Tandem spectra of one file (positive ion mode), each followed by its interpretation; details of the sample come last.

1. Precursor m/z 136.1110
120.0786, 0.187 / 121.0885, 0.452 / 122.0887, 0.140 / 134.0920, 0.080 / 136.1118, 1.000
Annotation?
Composition C9H14N+; not identified further. (p = 0.92). tR 634 s.

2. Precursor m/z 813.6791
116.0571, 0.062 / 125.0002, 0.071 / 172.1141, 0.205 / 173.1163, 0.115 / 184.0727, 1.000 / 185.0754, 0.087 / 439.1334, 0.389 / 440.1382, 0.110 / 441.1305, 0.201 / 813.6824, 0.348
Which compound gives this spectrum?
Main product ions: 184.0727 C5H15NO4P+, 173.1163 C9H17O3+, 125.0002 C2H6O4P+. Lipid SM 42:2;O2 (C47H93N2O6P, [M+H]+); chains and positions are not fixed. (p = 0.90). tR 724 s.

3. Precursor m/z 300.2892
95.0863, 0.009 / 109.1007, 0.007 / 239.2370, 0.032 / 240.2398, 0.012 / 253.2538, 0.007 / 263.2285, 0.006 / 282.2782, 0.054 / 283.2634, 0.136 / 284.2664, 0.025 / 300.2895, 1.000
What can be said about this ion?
Assigned ions: 283.2634 C18H35O2+, 282.2782 C18H36NO+. Composition C18H38NO2+; not identified further. Likely class: Organonitrogen compounds. (p = 1.00). tR 641 s.

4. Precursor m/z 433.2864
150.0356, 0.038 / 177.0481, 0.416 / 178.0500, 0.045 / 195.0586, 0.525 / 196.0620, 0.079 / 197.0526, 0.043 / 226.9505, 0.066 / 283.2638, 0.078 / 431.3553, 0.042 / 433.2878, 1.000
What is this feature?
Fragment formulas: 283.2638 C18H35O2+, 195.0586 C9H11N2OS+, 177.0481 C9H9N2S+. Likely formula C25H40N2O2S ([M+H]+, ion C25H41N2O2S+). Likely class: Benzothiazoles. (p = 0.96). tR 799 s.
Candidates for C25H40N2O2S [M+H]+, with the chance of each: CCCCCCCCCCCCCCCC(=O)OCCNc1nc2ccccc2s1 (in silico) (0.12) | something else (0.88)

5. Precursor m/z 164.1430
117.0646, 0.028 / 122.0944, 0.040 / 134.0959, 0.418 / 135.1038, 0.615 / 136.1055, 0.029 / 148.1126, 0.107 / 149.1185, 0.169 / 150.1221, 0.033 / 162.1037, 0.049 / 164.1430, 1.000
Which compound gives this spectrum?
Peaks explained: 148.1126 C10H14N+, 134.0959 C9H12N+, 122.0944 C8H12N+. Likely formula C11H17N ([M+H]+, ion C11H18N+). Likely class: Pyridines and derivatives. (p = 0.97). tR 847 s.

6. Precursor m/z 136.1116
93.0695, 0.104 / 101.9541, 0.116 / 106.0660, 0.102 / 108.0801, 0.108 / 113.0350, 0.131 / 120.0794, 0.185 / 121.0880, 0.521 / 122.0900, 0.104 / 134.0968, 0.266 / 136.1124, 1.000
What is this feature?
Fragments: 120.0794 C8H10N+, 108.0801 C7H10N+, 106.0660 C7H8N+, 93.0695 C7H9+. Composition C9H14N+; not identified further. (p = 0.92). tR 729 s.

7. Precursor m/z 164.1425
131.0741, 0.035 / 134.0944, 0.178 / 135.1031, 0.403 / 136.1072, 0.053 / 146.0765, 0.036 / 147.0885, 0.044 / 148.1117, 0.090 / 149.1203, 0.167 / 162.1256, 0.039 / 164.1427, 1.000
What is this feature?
Fragment formulas: 148.1117 C10H14N+, 134.0944 C9H12N+. Likely formula C11H17N ([M+H]+, ion C11H18N+). Likely class: Pyridines and derivatives. (p = 0.97). tR 817 s.

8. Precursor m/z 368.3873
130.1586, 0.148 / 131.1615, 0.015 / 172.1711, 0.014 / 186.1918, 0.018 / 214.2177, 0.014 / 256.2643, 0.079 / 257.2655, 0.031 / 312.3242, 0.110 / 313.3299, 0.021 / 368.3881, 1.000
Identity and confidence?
Assigned ions: 312.3242 C20H42NO+, 130.1586 C8H20N+. Likely formula C24H49NO ([M+H]+, ion C24H50NO+). Likely class: Fatty Acyls. (p = 0.93). tR 855 s.
Candidates for C24H49NO [M+H]+, with the chance of each: N,N-dibutylhexadecanamide, CCCCCCCCCCCCCCCC(=O)N(CCCC)CCCC (0.29) | CCCCCCCCCCCCCCCC(=O)N(CC(C)C)CC(C)C (in silico) (0.10) | something else (0.61)

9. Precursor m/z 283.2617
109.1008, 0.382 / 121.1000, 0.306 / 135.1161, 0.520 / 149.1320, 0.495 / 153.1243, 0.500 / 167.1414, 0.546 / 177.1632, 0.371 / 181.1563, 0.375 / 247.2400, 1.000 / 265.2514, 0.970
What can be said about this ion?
Fragments: 265.2514 C18H33O+, 247.2400 C18H31+. Composition C18H35O2+; not identified further. (p = 0.96). tR 618 s.

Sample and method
Source given for the study: mixed oral bacterial isolates
Mass spectrometer: maXis
Material: biofilm extract
Title: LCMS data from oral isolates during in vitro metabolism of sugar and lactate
